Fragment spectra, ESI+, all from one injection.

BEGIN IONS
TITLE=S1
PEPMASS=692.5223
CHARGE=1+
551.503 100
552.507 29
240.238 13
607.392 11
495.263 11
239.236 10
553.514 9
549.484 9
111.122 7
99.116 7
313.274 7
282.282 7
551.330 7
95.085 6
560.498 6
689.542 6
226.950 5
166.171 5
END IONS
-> Lipid: PE 32:0 (C37H74NO8P, [M+H]+). RT = 779 s.
Peak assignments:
553.514: C35H69O4+
551.503: C35H67O4+
549.484: C35H65O4+
313.274: C19H37O3+
239.236: C16H31O+
99.116: C7H15+
95.085: C7H11+

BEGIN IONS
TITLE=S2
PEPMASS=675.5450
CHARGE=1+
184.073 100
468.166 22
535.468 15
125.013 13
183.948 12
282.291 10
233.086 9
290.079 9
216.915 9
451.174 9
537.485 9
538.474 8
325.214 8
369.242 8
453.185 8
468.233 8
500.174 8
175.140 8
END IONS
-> Lipid: SM 32:1;O2 (C37H75N2O6P, [M+H]+). RT = 478 s

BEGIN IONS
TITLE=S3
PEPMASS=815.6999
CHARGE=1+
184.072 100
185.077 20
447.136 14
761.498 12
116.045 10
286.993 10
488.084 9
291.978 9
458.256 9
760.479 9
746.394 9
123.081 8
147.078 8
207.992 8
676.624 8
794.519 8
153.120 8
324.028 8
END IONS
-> Lipid: SM 42:1;O2 (C47H95N2O6P, [M+H]+). RT = 447 s.
Peak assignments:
123.081: C8H11O+

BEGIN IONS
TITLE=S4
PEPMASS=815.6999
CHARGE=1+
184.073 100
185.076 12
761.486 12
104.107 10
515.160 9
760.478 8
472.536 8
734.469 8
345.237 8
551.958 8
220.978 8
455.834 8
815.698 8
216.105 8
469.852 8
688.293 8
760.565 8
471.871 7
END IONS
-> [M+H]+ of SM 42:1;O2, C47H95N2O6P (rule-based lipid annotation). RT = 450 s.
Peak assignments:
815.698: precursor
104.107: C5H14NO+

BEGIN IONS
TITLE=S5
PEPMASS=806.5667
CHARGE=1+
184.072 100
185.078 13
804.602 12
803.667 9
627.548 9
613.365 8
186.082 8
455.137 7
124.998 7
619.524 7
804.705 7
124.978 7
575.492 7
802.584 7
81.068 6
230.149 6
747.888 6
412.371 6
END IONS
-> [M+H]+ of PC 38:6, C46H80NO8P (rule-based lipid annotation). RT = 499 s

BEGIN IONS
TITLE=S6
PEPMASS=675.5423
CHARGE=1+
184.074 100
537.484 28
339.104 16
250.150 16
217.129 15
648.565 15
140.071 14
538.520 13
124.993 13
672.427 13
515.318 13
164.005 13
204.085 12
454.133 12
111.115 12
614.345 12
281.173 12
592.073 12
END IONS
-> [M+H]+ of SM 32:1;O2, C37H75N2O6P (rule-based lipid annotation). RT = 482 s.
Peak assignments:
538.520: C34H68NO3+
140.071: C7H10NO2+
111.115: C8H15+

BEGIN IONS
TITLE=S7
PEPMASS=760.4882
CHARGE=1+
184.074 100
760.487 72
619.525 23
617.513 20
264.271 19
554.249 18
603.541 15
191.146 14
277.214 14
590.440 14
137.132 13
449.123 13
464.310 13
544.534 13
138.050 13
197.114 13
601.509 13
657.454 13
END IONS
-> Level 4: C43H71NO8P+. RT = 515 s.
Peak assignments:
760.487: precursor
657.454: C43H61O5+
617.513: C39H69O5+
277.214: C18H29O2+
137.132: C10H17+

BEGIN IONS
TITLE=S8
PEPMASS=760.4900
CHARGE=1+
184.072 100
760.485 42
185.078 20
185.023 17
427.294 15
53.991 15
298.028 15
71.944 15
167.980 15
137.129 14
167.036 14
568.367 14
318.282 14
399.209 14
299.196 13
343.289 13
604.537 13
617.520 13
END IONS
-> Tentative composition C43H71NO8P+. Confidence 0.54. RT = 529 s.
Peak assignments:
760.485: precursor
427.294: C24H44O4P+
299.196: C13H32O5P+

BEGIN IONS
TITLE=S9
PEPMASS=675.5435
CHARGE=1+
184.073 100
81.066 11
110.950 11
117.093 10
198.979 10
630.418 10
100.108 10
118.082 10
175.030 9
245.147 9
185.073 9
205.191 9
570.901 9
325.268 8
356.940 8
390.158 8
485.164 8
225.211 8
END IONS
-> Level 3: SM 32:1;O2 | C37H75N2O6P | [M+H]+. RT = 479 s.
Peak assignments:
205.191: C10H25N2O2+

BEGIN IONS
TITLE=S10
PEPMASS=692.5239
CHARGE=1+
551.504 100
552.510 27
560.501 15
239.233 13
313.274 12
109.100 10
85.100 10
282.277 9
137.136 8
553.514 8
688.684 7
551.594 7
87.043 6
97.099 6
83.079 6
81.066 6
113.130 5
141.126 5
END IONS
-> Level 3: PE 32:0 | C37H74NO8P | [M+H]+. RT = 750 s.
Peak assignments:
560.501: C36H66NO3+
551.504: C35H67O4+
313.274: C19H37O3+
282.277: C18H36NO+
141.126: C9H17O+
109.100: C8H13+
87.043: C4H7O2+
85.100: C6H13+

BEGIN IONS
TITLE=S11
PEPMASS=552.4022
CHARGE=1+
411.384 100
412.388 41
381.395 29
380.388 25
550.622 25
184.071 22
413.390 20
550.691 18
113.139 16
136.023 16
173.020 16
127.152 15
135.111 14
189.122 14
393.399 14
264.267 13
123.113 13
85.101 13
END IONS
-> Tentative composition C28H59NO7P+. Confidence 0.80. RT = 559 s.
Peak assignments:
411.384: C26H51O3+
380.388: C25H50NO+
264.267: C18H34N+
173.020: C3H10O6P+
85.101: C6H13+

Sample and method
Species named by the depositors: Homo sapiens
Instrument: maXis
Preparation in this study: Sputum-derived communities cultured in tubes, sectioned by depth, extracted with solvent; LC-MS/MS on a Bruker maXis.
Treatment: untreated
Material: sputum culture section
Data set: 3D WinCF Tubes
